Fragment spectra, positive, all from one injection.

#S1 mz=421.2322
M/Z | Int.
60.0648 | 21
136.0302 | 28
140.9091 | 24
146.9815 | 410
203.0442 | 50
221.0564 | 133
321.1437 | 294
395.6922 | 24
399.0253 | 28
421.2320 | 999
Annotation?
Fragments: 321.1437 C12H27NaO6P+, 203.0442 C6H13NaO4P+, 146.9815 C2H5NaO4P+. Ion C18H39NaO7P+, likely [M+Na]+ of C18H39O7P; structure open. Class: Organic phosphoric acids and derivatives. Confidence 0.99. Retention time: 392 s.
Possible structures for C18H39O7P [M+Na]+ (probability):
- Tri(butoxyethyl)phosphate, CCCCOCCOP(=O)(OCCOCCCC)OCCOCCCC (17%)
- none of these (83%)

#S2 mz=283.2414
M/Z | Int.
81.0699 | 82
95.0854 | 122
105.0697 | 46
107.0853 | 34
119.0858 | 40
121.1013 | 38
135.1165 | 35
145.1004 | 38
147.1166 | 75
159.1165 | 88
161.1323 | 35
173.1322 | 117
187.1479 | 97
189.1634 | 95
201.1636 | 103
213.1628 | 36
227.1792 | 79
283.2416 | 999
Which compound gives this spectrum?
Peaks explained: 173.1322 C13H17+, 95.0854 C7H11+. Ion formula C21H31+; adduct and structure open. Confidence 0.95. Retention time: 396 s.
Possible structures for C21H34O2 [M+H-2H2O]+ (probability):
- C=CC1CCC2C3C(O)CC4CC(O)CCC4(C)C3CCC12C (16%)
- C=CC1CCC2C3CCC4CC(O)CCC4(C)C3CC(O)C12C (9%)
- none of these (75%)

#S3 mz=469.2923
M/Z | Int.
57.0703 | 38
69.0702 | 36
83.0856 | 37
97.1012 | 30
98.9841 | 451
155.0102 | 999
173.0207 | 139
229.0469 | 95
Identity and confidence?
Lipid LPG O-16:1 (C22H45O8P, [M+H]+); chains and positions are not fixed. Confidence 0.93. Retention time: 396 s.

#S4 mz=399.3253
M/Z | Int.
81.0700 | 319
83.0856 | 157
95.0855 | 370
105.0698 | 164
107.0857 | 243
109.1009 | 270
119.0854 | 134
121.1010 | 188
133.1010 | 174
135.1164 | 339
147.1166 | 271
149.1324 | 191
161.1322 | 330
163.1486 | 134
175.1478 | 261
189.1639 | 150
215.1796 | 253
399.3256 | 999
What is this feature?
Ion formula C27H43O2+; adduct and structure open. Class: Steroids and steroid derivatives. Confidence 1.00. Retention time: 399 s.

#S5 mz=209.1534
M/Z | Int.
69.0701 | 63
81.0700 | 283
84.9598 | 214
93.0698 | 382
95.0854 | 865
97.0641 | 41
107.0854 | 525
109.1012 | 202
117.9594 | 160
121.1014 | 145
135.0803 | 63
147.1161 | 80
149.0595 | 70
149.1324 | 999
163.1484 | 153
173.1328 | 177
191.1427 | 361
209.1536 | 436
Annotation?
Assigned ions: 149.1324 C11H17+, 107.0854 C8H11+, 95.0854 C7H11+, 93.0698 C7H9+. Ion formula C13H21O2+; adduct and structure open. Confidence 1.00. Retention time: 403 s.

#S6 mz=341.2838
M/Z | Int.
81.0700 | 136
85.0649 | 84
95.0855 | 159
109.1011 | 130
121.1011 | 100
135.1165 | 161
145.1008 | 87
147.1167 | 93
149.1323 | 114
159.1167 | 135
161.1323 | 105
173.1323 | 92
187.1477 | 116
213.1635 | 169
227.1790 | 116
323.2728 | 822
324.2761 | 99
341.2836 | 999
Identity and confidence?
Peaks explained: 323.2728 C24H35+, 213.1635 C16H21+, 135.1165 C10H15+, 95.0855 C7H11+. Ion formula C24H37O+; adduct and structure open. Class: Steroids and steroid derivatives. Confidence 1.00. Retention time: 403 s.
Possible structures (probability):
- CC(CCC=O)C1CCC2C3CCC4CC(O)CCC4(C)C3=CCC12C as [M+H-H2O]+ (4%)
- CC(=O)CCCC1CCC2C3CC=C4CC(O)CCC4(C)C3CCC12C as [M+H-H2O]+ (3%)
- Lithocholic acid, CC(CCC(=O)O)C1CCC2C3CCC4CC(O)CCC4(C)C3CCC12C as [M+H-2H2O]+ (3%)
- none of these (90%)

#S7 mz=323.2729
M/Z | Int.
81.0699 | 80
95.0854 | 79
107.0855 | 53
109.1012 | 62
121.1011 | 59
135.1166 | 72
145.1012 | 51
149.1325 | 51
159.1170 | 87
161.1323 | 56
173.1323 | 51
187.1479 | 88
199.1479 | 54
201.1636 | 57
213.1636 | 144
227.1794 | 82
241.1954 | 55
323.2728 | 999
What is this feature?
Fragments: 227.1794 C17H23+, 213.1636 C16H21+, 187.1479 C14H19+, 159.1170 C12H15+, 95.0854 C7H11+, 81.0699 C6H9+. Ion formula C24H35+; adduct and structure open. Confidence 0.94. Retention time: 404 s.

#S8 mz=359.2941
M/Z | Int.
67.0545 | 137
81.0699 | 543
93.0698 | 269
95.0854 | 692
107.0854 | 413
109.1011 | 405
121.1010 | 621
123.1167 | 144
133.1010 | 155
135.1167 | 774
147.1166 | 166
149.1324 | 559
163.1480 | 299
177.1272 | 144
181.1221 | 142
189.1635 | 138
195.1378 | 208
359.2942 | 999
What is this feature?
Main product ions: 149.1324 C11H17+, 135.1167 C10H15+, 121.1010 C9H13+, 107.0854 C8H11+, 95.0854 C7H11+, 81.0699 C6H9+. [M+H-H2O]+, C24H40O3, CC(CCC(=O)O)C1CCC2C3CCC4CC(O)CCC4(C)C3CCC12C, Lithocholic acid [level 2]. (Steroids and steroid derivatives). Retention time: 405 s.

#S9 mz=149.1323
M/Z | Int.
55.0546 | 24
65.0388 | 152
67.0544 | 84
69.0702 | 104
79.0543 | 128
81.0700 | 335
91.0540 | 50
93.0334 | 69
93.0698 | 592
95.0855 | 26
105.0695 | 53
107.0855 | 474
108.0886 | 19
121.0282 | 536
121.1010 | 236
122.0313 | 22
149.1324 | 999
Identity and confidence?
Main product ions: 107.0855 C8H11+, 93.0698 C7H9+. Ion formula C11H17+; adduct and structure open. Confidence 1.00. Retention time: 406 s.

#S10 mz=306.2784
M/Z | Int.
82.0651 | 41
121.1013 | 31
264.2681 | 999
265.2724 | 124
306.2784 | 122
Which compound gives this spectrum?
Main product ions: 264.2681 C18H34N+, 82.0651 C5H8N+. Best ion formula, uncertain: C20H36NO+. Confidence 0.74. Retention time: 408 s.

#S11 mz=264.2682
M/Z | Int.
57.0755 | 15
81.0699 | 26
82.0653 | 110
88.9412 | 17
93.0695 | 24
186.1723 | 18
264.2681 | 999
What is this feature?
Main product ions: 82.0653 C5H8N+, 81.0699 C6H9+. Ion formula C18H34N+; adduct and structure open. Confidence 0.94. Retention time: 409 s.
Possible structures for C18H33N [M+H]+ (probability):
- 5-[(E)-dec-2-enyl]-1,2,3,5,6,7,8,8a-octahydroindolizine, CCCCCCCC=CCC1CCCC2CCCN12 (17%)
- 2-methyl-10-propyl-12-azabicyclo[9.4.0]pentadec-1(11)-ene, CCCC1CCCCCCCC(C)C2=C1NCCC2 (4%)
- 5-methyl-4-[(Z)-tridec-5-enyl]-3,4-dihydro-2H-pyrrole, CCCCCCCC=CCCCCC1CCN=C1C (4%)
- none of these (75%)

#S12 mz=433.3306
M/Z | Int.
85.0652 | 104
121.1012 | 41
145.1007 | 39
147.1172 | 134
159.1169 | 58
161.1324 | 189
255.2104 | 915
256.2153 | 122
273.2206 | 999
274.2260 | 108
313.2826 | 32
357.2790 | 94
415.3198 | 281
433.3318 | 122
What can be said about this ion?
Fragment formulas: 415.3198 C27H43O3+, 273.2206 C19H29O+, 255.2104 C19H27+, 161.1324 C12H17+. Ion formula C27H45O4+; adduct and structure open. Confidence 1.00. Retention time: 411 s.

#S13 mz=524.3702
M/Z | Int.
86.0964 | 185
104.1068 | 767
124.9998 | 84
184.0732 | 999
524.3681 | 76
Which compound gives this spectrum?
Peaks explained: 184.0732 C5H15NO4P+, 124.9998 C2H6O4P+, 104.1068 C5H14NO+, 86.0964 C5H12N+. [M+H]+ of LPC 18:0, C26H54NO7P (rule-based lipid annotation). The spectrum gives chain length, not branching or attachment site. Retention time: 412 s.

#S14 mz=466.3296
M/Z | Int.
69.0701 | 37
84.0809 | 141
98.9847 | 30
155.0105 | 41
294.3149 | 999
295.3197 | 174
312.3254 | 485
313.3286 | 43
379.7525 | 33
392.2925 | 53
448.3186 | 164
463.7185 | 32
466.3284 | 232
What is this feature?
Assigned ions: 312.3254 C20H42NO+, 294.3149 C20H40N+. Ion C23H49NO6P+, likely [M+H]+ of C23H48NO6P; structure open. Class: Glycerophospholipids. Confidence 0.97. Retention time: 419 s.
Possible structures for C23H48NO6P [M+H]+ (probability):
- CCCCCCCCC=CCCCCCCCCNCCOP(=O)(O)OCC(O)CO (in silico) (9%)
- none of these (91%)

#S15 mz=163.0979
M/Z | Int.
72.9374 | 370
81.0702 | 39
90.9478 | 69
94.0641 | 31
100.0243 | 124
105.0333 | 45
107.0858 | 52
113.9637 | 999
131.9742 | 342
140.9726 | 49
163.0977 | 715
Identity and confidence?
No confident match or formula. Retention time: 426 s.

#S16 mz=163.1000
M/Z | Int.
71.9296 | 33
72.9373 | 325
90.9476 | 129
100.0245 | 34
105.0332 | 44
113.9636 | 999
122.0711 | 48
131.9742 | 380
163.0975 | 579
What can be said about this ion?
Unassigned. Retention time: 456 s.

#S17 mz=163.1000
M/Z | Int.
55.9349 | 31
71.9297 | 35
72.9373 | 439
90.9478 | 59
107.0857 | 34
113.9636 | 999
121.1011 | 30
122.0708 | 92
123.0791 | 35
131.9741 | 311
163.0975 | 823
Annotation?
No confident match or formula. Retention time: 488 s.

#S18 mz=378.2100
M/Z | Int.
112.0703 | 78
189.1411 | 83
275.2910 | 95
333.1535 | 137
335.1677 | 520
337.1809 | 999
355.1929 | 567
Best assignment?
Not annotated. Retention time: 499 s.

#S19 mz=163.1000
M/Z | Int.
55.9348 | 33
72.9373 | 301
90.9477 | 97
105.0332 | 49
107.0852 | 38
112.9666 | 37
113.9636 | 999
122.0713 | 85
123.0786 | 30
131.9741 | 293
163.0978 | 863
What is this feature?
No confident match or formula. Retention time: 500 s.

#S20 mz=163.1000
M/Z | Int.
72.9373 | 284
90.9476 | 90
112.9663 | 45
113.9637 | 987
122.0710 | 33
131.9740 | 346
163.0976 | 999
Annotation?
Not annotated. Retention time: 512 s.

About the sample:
Sample origin: Rattus
Acquired on: Q Exactive
Preparation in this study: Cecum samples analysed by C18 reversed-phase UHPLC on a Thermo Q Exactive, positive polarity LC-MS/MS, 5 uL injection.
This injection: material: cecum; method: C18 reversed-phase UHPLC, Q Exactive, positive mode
Project: SEED - Rat Cecum
